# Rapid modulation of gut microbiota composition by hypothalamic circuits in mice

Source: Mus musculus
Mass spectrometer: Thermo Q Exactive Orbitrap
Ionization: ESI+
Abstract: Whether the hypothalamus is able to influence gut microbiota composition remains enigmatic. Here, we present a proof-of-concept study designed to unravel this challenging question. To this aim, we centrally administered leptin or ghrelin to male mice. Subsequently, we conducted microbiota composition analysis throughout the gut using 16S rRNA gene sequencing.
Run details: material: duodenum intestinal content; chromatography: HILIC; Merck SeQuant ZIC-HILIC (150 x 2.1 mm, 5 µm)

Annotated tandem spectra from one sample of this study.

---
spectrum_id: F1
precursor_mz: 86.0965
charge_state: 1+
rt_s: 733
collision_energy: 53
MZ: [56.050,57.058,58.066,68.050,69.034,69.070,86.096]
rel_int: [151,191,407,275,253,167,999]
assignment: ["C3H6N+ loss of C2H6",null,"C3H8N+ loss of C2H4",null,null,"C5H9+ loss of NH3","precursor"]
Interpretation: Ion C5H12N+, likely [M+H]+ of C5H11N; structure open.
Possible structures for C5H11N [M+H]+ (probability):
  pentan-2-imine, CCCC(C)=N 17%
  2-ethyl-3-methylaziridine, CCC1NC1C 5%
  something else 78%

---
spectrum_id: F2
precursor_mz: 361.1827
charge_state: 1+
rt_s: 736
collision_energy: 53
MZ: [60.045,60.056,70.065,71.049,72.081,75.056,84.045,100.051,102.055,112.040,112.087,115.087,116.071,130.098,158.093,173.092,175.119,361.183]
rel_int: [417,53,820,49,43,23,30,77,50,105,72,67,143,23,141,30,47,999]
assignment: ["C2H6NO+",null,"C4H8N+","C4H7O+","C4H10N+",null,null,"C3H6N3O+","C4H8NO2+","C5H6NO2+","C5H10N3+","C5H11N2O+","C5H10NO2+",null,"C6H12N3O2+",null,"C6H15N4O2+ loss of C7H10N2O4","precursor"]
Interpretation: Ion C13H25N6O6+, likely [M+H]+ of C13H24N6O6; structure open. Likely class: Polypeptides.

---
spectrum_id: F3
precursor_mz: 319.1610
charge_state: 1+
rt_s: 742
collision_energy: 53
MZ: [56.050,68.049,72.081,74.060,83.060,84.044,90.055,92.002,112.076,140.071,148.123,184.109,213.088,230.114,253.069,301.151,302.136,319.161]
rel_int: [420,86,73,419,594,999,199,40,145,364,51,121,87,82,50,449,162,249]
assignment: ["C3H6N+","C4H6N+","C4H10N+","C3H8NO+","C4H7N2+","C4H6NO+","C3H8NO2+",null,"C6H10NO+","C7H10NO2+ loss of C5H13N3O4",null,"C8H14N3O2+ loss of C4H9NO4","C9H13N2O4+ loss of C3H10N2O2","C9H16N3O4+ loss of C3H7NO2",null,"C12H21N4O5+ loss of H2O","C12H20N3O6+ loss of NH3","precursor"]
Interpretation: Ion C12H23N4O6+, likely [M+H]+ of C12H22N4O6; structure open.
Possible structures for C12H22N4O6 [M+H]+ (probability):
  Gln-Thr-Ala, CC(NC(=O)C(NC(=O)C(N)CCC(N)=O)C(C)O)C(=O)O 44%
  something else 56%
